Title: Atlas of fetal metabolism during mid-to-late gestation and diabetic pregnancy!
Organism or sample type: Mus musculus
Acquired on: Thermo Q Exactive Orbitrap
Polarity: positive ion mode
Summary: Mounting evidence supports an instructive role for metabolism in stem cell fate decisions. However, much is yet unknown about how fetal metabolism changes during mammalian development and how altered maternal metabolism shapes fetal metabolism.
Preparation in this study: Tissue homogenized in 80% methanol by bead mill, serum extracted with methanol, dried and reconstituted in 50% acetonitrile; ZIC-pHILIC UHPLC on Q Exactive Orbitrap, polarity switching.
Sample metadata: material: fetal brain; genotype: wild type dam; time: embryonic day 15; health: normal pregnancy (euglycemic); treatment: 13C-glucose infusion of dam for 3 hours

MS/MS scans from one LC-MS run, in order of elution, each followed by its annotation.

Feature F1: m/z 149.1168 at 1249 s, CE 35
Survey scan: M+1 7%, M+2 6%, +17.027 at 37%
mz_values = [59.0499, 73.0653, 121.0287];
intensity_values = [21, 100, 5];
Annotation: Ion C7H17O3+, likely [M+H]+ of C7H16O3; structure open. Class: Organooxygen compounds.
Candidates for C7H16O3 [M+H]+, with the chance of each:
- 0.21 1-(1-methoxypropan-2-yloxy)propan-2-ol, COCC(C)OCC(C)O
- 0.03 2-(2-methoxypropoxy)propan-1-ol, COC(C)COC(C)CO
- 0.76 none of these
Peaks:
- 73.0653: C4H9O+
- 59.0499: C3H7O+

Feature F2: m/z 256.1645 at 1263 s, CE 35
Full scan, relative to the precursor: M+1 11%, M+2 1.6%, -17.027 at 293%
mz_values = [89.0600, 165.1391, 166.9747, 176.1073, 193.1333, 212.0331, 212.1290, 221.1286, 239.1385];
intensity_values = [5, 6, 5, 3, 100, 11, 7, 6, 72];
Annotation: Ion C12H22N3O3+, likely [M+NH4]+ of C12H18N2O3; structure open.
Peaks:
- 239.1385: C12H19N2O3+
- 221.1286: C12H17N2O2+
- 212.1290: C11H18NO3+
- 193.1333: C11H17N2O+
- 165.1391: C10H17N2+

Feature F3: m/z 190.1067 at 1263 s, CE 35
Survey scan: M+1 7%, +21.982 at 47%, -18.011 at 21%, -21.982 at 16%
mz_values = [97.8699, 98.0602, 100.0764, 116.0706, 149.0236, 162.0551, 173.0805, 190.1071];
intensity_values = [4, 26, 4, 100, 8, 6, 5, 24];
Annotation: Composition C8H16NO4+; not identified further. Class: Carboxylic acids and derivatives.
Peaks:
- 190.1071: C8H16NO4+ (precursor)
- 173.0805: C8H13O4+
- 116.0706: C5H10NO2+
- 98.0602: C5H8NO+

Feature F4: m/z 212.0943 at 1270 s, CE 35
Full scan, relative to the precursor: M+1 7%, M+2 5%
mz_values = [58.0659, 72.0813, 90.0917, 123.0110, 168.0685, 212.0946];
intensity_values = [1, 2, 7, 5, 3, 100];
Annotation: Composition C7H18NO4S+; not identified further. Class: Organic sulfonic acids and derivatives.
Peaks:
- 212.0946: C7H18NO4S+ (precursor)
- 168.0685: C5H14NO3S+
- 123.0110: C3H7O3S+
- 90.0917: C4H12NO+
- 72.0813: C4H10N+
- 58.0659: C3H8N+

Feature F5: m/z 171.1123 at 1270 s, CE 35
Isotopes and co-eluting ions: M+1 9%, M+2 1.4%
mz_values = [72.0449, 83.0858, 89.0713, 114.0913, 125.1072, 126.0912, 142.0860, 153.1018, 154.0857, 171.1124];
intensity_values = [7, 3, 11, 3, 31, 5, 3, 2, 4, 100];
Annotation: Composition C8H15N2O2+; not identified further.
Candidates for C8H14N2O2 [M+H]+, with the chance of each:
- 0.10 1,5-diazecane-2,6-dione, O=C1CCCCNC(=O)CCN1
- 0.90 none of these
Peaks:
- 171.1124: C8H15N2O2+ (precursor)
- 154.0857: C8H12NO2+
- 153.1018: C8H13N2O+
- 142.0860: C7H12NO2+
- 126.0912: C7H12NO+
- 125.1072: C7H13N2+
- 114.0913: C6H12NO+
- 89.0713: C3H9N2O+
- 83.0858: C6H11+
- 72.0449: C3H6NO+

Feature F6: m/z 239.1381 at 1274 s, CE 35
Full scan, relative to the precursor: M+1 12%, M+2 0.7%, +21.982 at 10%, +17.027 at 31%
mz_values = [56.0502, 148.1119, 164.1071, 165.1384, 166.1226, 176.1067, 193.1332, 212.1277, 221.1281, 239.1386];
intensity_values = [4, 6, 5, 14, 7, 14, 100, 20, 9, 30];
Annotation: Composition C12H19N2O3+; not identified further. Class: Carboxylic acids and derivatives.
Candidates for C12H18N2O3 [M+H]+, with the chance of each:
- 0.04 O=C(O)C1C2CNCC(C2)C2CCCC(=O)N21
- 0.04 2-amino-6-(2-formyl-5-methylpyrrol-1-yl)hexanoic acid, Cc1ccc(C=O)n1CCCCC(N)C(=O)O (in silico)
- 0.03 O=C(O)C1CC2(CN1)CC1(CCCC1)NC2=O
- 0.89 none of these
Peaks:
- 239.1386: C12H19N2O3+ (precursor)
- 221.1281: C12H17N2O2+
- 212.1277: C11H18NO3+
- 193.1332: C11H17N2O+
- 176.1067: C11H14NO+
- 166.1226: C10H16NO+
- 165.1384: C10H17N2+
- 164.1071: C10H14NO+
- 148.1119: C10H14N+
- 56.0502: C3H6N+

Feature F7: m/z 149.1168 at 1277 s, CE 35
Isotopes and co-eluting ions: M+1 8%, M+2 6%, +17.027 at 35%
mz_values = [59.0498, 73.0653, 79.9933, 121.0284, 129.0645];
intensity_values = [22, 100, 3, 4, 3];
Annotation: Ion C7H17O3+, likely [M+H]+ of C7H16O3; structure open. Class: Organooxygen compounds.
Candidates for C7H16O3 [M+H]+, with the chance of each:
- 0.21 1-(1-methoxypropan-2-yloxy)propan-2-ol, COCC(C)OCC(C)O
- 0.03 2-(2-methoxypropoxy)propan-1-ol, COC(C)COC(C)CO
- 0.76 none of these
Peaks:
- 73.0653: C4H9O+
- 59.0498: C3H7O+

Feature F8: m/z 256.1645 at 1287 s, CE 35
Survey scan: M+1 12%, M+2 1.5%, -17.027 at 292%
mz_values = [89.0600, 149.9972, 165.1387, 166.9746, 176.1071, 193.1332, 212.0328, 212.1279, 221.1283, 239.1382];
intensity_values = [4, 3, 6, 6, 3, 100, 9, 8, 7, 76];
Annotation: Ion C12H22N3O3+, likely [M+NH4]+ of C12H18N2O3; structure open.
Peaks:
- 239.1382: C12H19N2O3+
- 221.1283: C12H17N2O2+
- 212.1279: C11H18NO3+
- 193.1332: C11H17N2O+
- 165.1387: C10H17N2+

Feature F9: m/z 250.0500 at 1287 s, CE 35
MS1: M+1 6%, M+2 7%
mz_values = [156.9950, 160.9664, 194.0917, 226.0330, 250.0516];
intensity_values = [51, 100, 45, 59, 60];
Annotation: Composition C7H17KNO4S+; not identified further. This ion alone may not settle the call.
Peaks:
- 250.0516: C7H17KNO4S+ (precursor)
- 160.9664: C3H6KO3S+

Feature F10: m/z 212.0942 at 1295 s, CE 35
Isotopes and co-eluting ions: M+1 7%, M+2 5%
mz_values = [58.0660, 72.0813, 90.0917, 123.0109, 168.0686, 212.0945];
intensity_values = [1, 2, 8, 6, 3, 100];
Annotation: Composition C7H18NO4S+; not identified further. Class: Organic sulfonic acids and derivatives.
Peaks:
- 212.0945: C7H18NO4S+ (precursor)
- 168.0686: C5H14NO3S+
- 123.0109: C3H7O3S+
- 90.0917: C4H12NO+
- 72.0813: C4H10N+
- 58.0660: C3H8N+

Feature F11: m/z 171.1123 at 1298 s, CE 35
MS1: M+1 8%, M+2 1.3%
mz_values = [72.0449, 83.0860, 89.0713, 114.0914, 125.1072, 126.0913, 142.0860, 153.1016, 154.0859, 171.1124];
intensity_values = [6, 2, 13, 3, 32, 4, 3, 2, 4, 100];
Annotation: Composition C8H15N2O2+; not identified further.
Candidates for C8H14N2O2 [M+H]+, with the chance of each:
- 0.10 1,5-diazecane-2,6-dione, O=C1CCCCNC(=O)CCN1
- 0.90 none of these
Peaks:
- 171.1124: C8H15N2O2+ (precursor)
- 154.0859: C8H12NO2+
- 153.1016: C8H13N2O+
- 142.0860: C7H12NO2+
- 126.0913: C7H12NO+
- 125.1072: C7H13N2+
- 114.0914: C6H12NO+
- 89.0713: C3H9N2O+
- 83.0860: C6H11+
- 72.0449: C3H6NO+

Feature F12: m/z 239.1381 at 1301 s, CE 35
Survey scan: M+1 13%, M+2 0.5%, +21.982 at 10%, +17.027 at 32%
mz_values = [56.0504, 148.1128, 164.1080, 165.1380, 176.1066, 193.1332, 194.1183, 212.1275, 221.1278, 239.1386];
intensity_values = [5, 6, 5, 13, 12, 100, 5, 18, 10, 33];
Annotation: Composition C12H19N2O3+; not identified further. Class: Carboxylic acids and derivatives.
Candidates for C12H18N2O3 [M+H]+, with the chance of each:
- 0.04 O=C(O)C1C2CNCC(C2)C2CCCC(=O)N21
- 0.04 2-amino-6-(2-formyl-5-methylpyrrol-1-yl)hexanoic acid, Cc1ccc(C=O)n1CCCCC(N)C(=O)O (in silico)
- 0.03 O=C(O)C1CC2(CN1)CC1(CCCC1)NC2=O
- 0.89 none of these
Peaks:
- 239.1386: C12H19N2O3+ (precursor)
- 221.1278: C12H17N2O2+
- 212.1275: C11H18NO3+
- 194.1183: C11H16NO2+
- 193.1332: C11H17N2O+
- 176.1066: C11H14NO+
- 165.1380: C10H17N2+
- 148.1128: C10H14N+
- 56.0504: C3H6N+

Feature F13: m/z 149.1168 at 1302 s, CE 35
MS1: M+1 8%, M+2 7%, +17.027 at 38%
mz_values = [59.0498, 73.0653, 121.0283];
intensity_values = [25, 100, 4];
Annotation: Ion C7H17O3+, likely [M+H]+ of C7H16O3; structure open. Class: Organooxygen compounds.
Candidates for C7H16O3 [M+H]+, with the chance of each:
- 0.21 1-(1-methoxypropan-2-yloxy)propan-2-ol, COCC(C)OCC(C)O
- 0.03 2-(2-methoxypropoxy)propan-1-ol, COC(C)COC(C)CO
- 0.76 none of these
Peaks:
- 73.0653: C4H9O+
- 59.0498: C3H7O+

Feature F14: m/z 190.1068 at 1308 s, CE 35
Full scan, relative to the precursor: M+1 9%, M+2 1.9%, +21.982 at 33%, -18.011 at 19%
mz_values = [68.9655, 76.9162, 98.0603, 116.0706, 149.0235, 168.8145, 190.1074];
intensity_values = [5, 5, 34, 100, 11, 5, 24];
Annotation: Composition C8H16NO4+; not identified further. Class: Carboxylic acids and derivatives.
Peaks:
- 190.1074: C8H16NO4+ (precursor)
- 116.0706: C5H10NO2+
- 98.0603: C5H8NO+

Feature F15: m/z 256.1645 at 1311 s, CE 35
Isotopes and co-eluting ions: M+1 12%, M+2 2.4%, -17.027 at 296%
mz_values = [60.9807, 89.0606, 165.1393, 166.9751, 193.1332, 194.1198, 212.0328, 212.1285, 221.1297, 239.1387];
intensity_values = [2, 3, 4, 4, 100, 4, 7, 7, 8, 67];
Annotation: Ion C12H22N3O3+, likely [M+NH4]+ of C12H18N2O3; structure open.
Peaks:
- 239.1387: C12H19N2O3+
- 212.1285: C11H18NO3+
- 193.1332: C11H17N2O+
- 165.1393: C10H17N2+

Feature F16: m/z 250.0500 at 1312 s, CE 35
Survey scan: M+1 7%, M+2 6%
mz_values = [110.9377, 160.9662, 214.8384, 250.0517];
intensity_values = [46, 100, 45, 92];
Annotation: Composition C7H17KNO4S+; not identified further. This ion alone may not settle the call.
Peaks:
- 250.0517: C7H17KNO4S+ (precursor)
- 160.9662: C3H6KO3S+

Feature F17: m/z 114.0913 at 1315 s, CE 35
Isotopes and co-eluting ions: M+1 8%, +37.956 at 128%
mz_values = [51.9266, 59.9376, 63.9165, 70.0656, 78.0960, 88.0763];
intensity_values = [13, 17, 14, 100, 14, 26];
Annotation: Composition C6H12NO+; not identified further.
Candidates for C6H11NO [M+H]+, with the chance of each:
- 0.28 2,4,5-trimethyl-2,5-dihydro-1,3-oxazole, CC1=NC(C)OC1C
- 0.72 none of these
Peaks:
- 88.0763: C4H10NO+
- 70.0656: C4H8N+

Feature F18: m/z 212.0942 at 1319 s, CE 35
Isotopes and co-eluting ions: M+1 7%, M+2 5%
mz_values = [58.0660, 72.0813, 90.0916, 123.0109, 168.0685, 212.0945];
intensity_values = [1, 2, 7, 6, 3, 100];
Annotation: Composition C7H18NO4S+; not identified further. Class: Organic sulfonic acids and derivatives.
Peaks:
- 212.0945: C7H18NO4S+ (precursor)
- 168.0685: C5H14NO3S+
- 123.0109: C3H7O3S+
- 90.0916: C4H12NO+
- 72.0813: C4H10N+
- 58.0660: C3H8N+

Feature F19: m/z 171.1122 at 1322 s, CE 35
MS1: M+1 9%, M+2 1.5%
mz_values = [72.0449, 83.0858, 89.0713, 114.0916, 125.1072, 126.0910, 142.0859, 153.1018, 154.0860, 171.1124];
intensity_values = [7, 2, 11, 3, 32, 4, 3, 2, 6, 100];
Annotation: Composition C8H15N2O2+; not identified further.
Candidates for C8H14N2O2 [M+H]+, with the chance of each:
- 0.10 1,5-diazecane-2,6-dione, O=C1CCCCNC(=O)CCN1
- 0.90 none of these
Peaks:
- 171.1124: C8H15N2O2+ (precursor)
- 154.0860: C8H12NO2+
- 153.1018: C8H13N2O+
- 142.0859: C7H12NO2+
- 126.0910: C7H12NO+
- 125.1072: C7H13N2+
- 114.0916: C6H12NO+
- 89.0713: C3H9N2O+
- 83.0858: C6H11+
- 72.0449: C3H6NO+

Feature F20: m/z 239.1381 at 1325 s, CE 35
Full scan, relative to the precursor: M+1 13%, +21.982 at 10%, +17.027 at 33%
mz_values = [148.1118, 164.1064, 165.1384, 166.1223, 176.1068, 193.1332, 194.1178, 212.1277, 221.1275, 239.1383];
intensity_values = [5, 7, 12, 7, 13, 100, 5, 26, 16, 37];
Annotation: Composition C12H19N2O3+; not identified further. Class: Carboxylic acids and derivatives.
Candidates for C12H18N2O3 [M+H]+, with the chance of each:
- 0.04 O=C(O)C1C2CNCC(C2)C2CCCC(=O)N21
- 0.04 2-amino-6-(2-formyl-5-methylpyrrol-1-yl)hexanoic acid, Cc1ccc(C=O)n1CCCCC(N)C(=O)O (in silico)
- 0.03 O=C(O)C1CC2(CN1)CC1(CCCC1)NC2=O
- 0.89 none of these
Peaks:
- 239.1383: C12H19N2O3+ (precursor)
- 221.1275: C12H17N2O2+
- 212.1277: C11H18NO3+
- 194.1178: C11H16NO2+
- 193.1332: C11H17N2O+
- 176.1068: C11H14NO+
- 166.1223: C10H16NO+
- 165.1384: C10H17N2+
- 164.1064: C10H14NO+
- 148.1118: C10H14N+

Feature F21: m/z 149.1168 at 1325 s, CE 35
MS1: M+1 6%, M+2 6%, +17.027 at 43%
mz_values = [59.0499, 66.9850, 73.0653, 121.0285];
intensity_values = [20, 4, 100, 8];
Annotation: Ion C7H17O3+, likely [M+H]+ of C7H16O3; structure open. Class: Organooxygen compounds.
Candidates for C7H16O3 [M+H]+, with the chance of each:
- 0.21 1-(1-methoxypropan-2-yloxy)propan-2-ol, COCC(C)OCC(C)O
- 0.03 2-(2-methoxypropoxy)propan-1-ol, COC(C)COC(C)CO
- 0.76 none of these
Peaks:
- 73.0653: C4H9O+
- 59.0499: C3H7O+

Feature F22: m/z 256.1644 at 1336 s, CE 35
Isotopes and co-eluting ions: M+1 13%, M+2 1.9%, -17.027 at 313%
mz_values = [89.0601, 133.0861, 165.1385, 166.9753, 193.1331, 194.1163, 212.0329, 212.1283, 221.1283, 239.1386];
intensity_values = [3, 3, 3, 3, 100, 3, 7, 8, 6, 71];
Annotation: Ion C12H22N3O3+, likely [M+NH4]+ of C12H18N2O3; structure open.
Peaks:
- 239.1386: C12H19N2O3+
- 221.1283: C12H17N2O2+
- 212.1283: C11H18NO3+
- 193.1331: C11H17N2O+

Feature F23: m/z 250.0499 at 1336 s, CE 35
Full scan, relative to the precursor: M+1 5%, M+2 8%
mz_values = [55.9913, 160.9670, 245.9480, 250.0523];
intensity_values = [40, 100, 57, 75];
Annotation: Composition C7H17KNO4S+; not identified further. This ion alone may not settle the call.
Peaks:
- 250.0523: C7H17KNO4S+ (precursor)
- 160.9670: C3H6KO3S+

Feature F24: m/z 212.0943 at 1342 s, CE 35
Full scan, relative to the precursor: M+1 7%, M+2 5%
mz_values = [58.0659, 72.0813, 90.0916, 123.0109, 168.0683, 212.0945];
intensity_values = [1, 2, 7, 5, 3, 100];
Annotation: Composition C7H18NO4S+; not identified further. Class: Organic sulfonic acids and derivatives.
Peaks:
- 212.0945: C7H18NO4S+ (precursor)
- 168.0683: C5H14NO3S+
- 123.0109: C3H7O3S+
- 90.0916: C4H12NO+
- 72.0813: C4H10N+
- 58.0659: C3H8N+

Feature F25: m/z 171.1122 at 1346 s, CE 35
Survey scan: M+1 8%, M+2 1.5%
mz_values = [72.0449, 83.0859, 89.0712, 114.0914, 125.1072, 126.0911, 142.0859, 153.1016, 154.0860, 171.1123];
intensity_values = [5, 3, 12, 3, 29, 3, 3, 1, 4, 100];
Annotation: Composition C8H15N2O2+; not identified further.
Candidates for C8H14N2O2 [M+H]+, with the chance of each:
- 0.10 1,5-diazecane-2,6-dione, O=C1CCCCNC(=O)CCN1
- 0.90 none of these
Peaks:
- 171.1123: C8H15N2O2+ (precursor)
- 154.0860: C8H12NO2+
- 153.1016: C8H13N2O+
- 142.0859: C7H12NO2+
- 126.0911: C7H12NO+
- 125.1072: C7H13N2+
- 114.0914: C6H12NO+
- 89.0712: C3H9N2O+
- 83.0859: C6H11+
- 72.0449: C3H6NO+

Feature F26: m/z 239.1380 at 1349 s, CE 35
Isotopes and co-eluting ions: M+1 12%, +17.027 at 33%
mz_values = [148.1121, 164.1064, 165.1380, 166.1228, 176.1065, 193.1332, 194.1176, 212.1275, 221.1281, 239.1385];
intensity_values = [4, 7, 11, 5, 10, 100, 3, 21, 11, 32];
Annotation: Composition C12H19N2O3+; not identified further. Class: Carboxylic acids and derivatives.
Candidates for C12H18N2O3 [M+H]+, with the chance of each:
- 0.04 O=C(O)C1C2CNCC(C2)C2CCCC(=O)N21
- 0.04 2-amino-6-(2-formyl-5-methylpyrrol-1-yl)hexanoic acid, Cc1ccc(C=O)n1CCCCC(N)C(=O)O (in silico)
- 0.03 O=C(O)C1CC2(CN1)CC1(CCCC1)NC2=O
- 0.89 none of these
Peaks:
- 239.1385: C12H19N2O3+ (precursor)
- 221.1281: C12H17N2O2+
- 212.1275: C11H18NO3+
- 193.1332: C11H17N2O+
- 176.1065: C11H14NO+
- 166.1228: C10H16NO+
- 165.1380: C10H17N2+
- 164.1064: C10H14NO+
- 148.1121: C10H14N+

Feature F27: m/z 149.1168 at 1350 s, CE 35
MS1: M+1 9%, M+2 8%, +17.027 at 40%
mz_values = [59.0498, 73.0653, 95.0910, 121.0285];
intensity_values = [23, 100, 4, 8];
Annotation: Ion C7H17O3+, likely [M+H]+ of C7H16O3; structure open. Class: Organooxygen compounds.
Candidates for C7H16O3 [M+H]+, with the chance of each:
- 0.21 1-(1-methoxypropan-2-yloxy)propan-2-ol, COCC(C)OCC(C)O
- 0.03 2-(2-methoxypropoxy)propan-1-ol, COC(C)COC(C)CO
- 0.76 none of these
Peaks:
- 73.0653: C4H9O+
- 59.0498: C3H7O+

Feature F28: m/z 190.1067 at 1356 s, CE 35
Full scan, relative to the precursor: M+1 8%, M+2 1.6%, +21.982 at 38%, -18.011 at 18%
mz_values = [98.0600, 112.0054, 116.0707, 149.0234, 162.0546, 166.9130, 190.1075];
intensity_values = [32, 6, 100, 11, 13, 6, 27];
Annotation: Composition C8H16NO4+; not identified further. Class: Carboxylic acids and derivatives.
Peaks:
- 190.1075: C8H16NO4+ (precursor)
- 116.0707: C5H10NO2+
- 98.0600: C5H8NO+

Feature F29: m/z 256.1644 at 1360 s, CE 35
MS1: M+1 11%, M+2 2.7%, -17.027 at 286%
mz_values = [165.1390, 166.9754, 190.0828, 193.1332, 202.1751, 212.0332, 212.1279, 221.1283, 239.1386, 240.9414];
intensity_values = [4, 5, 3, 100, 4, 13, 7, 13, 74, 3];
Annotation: Ion C12H22N3O3+, likely [M+NH4]+ of C12H18N2O3; structure open.
Peaks:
- 239.1386: C12H19N2O3+
- 221.1283: C12H17N2O2+
- 212.1279: C11H18NO3+
- 193.1332: C11H17N2O+

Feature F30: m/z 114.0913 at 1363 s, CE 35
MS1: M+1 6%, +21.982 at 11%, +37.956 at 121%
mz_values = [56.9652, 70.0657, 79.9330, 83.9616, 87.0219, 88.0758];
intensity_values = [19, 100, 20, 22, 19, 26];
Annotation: Composition C6H12NO+; not identified further.
Peaks:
- 88.0758: C4H10NO+
- 70.0657: C4H8N+

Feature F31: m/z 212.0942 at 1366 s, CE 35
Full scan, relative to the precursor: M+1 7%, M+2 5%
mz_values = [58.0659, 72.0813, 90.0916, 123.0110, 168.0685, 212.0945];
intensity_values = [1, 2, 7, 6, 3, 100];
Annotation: Composition C7H18NO4S+; not identified further. Class: Organic sulfonic acids and derivatives.
Peaks:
- 212.0945: C7H18NO4S+ (precursor)
- 168.0685: C5H14NO3S+
- 123.0110: C3H7O3S+
- 90.0916: C4H12NO+
- 72.0813: C4H10N+
- 58.0659: C3H8N+

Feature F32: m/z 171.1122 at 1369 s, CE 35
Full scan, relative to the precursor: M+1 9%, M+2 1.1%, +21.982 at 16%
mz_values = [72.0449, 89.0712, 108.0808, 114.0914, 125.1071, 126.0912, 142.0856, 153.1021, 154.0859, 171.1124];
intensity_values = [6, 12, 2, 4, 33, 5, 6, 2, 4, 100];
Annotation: Composition C8H15N2O2+; not identified further.
Candidates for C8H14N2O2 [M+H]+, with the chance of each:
- 0.10 1,5-diazecane-2,6-dione, O=C1CCCCNC(=O)CCN1
- 0.90 none of these
Peaks:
- 171.1124: C8H15N2O2+ (precursor)
- 154.0859: C8H12NO2+
- 153.1021: C8H13N2O+
- 142.0856: C7H12NO2+
- 126.0912: C7H12NO+
- 125.1071: C7H13N2+
- 114.0914: C6H12NO+
- 108.0808: C7H10N+
- 89.0712: C3H9N2O+
- 72.0449: C3H6NO+

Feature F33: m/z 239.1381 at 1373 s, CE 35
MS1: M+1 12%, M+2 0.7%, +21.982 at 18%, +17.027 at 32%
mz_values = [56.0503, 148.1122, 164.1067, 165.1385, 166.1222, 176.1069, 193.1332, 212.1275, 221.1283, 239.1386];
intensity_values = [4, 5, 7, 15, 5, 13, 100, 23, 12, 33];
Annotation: Composition C12H19N2O3+; not identified further. Class: Carboxylic acids and derivatives.
Candidates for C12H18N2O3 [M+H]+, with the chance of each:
- 0.04 O=C(O)C1C2CNCC(C2)C2CCCC(=O)N21
- 0.04 2-amino-6-(2-formyl-5-methylpyrrol-1-yl)hexanoic acid, Cc1ccc(C=O)n1CCCCC(N)C(=O)O (in silico)
- 0.03 O=C(O)C1CC2(CN1)CC1(CCCC1)NC2=O
- 0.89 none of these
Peaks:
- 239.1386: C12H19N2O3+ (precursor)
- 221.1283: C12H17N2O2+
- 212.1275: C11H18NO3+
- 193.1332: C11H17N2O+
- 176.1069: C11H14NO+
- 166.1222: C10H16NO+
- 165.1385: C10H17N2+
- 164.1067: C10H14NO+
- 148.1122: C10H14N+
- 56.0503: C3H6N+

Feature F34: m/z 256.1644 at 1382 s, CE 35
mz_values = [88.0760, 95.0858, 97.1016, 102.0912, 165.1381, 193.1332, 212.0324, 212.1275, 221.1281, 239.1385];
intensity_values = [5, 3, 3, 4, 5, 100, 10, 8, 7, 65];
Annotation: Ion C12H22N3O3+, likely [M+NH4]+ of C12H18N2O3; structure open.
Peaks:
- 239.1385: C12H19N2O3+
- 221.1281: C12H17N2O2+
- 212.1275: C11H18NO3+
- 193.1332: C11H17N2O+
- 165.1381: C10H17N2+
- 88.0760: C4H10NO+

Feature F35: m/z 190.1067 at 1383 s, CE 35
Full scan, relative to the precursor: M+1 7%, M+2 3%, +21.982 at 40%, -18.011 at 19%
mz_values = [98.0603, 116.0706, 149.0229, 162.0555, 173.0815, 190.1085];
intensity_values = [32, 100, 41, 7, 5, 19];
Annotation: Composition C8H16NO4+; not identified further. Class: Carboxylic acids and derivatives.
Peaks:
- 190.1085: C8H16NO4+ (precursor)
- 173.0815: C8H13O4+
- 116.0706: C5H10NO2+
- 98.0603: C5H8NO+

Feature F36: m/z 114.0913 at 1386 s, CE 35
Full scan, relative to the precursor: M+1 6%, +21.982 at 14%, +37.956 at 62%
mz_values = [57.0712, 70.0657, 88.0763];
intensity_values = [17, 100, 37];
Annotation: Composition C6H12NO+; not identified further.
Candidates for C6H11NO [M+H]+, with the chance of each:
- 0.26 2,4,5-trimethyl-2,5-dihydro-1,3-oxazole, CC1=NC(C)OC1C
- 0.74 none of these
Peaks:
- 88.0763: C4H10NO+
- 70.0657: C4H8N+

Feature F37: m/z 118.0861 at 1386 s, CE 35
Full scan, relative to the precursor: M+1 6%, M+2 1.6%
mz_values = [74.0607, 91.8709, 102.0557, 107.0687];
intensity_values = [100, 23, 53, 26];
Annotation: Composition C5H12NO2+; not identified further.
Peaks:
- 102.0557: C4H8NO2+
- 74.0607: C3H8NO+

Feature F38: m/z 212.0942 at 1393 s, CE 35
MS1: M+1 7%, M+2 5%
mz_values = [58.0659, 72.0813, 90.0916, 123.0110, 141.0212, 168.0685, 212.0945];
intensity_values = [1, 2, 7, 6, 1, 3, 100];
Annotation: Composition C7H18NO4S+; not identified further. Class: Organic sulfonic acids and derivatives.
Peaks:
- 212.0945: C7H18NO4S+ (precursor)
- 168.0685: C5H14NO3S+
- 141.0212: C3H9O4S+
- 123.0110: C3H7O3S+
- 90.0916: C4H12NO+
- 72.0813: C4H10N+
- 58.0659: C3H8N+
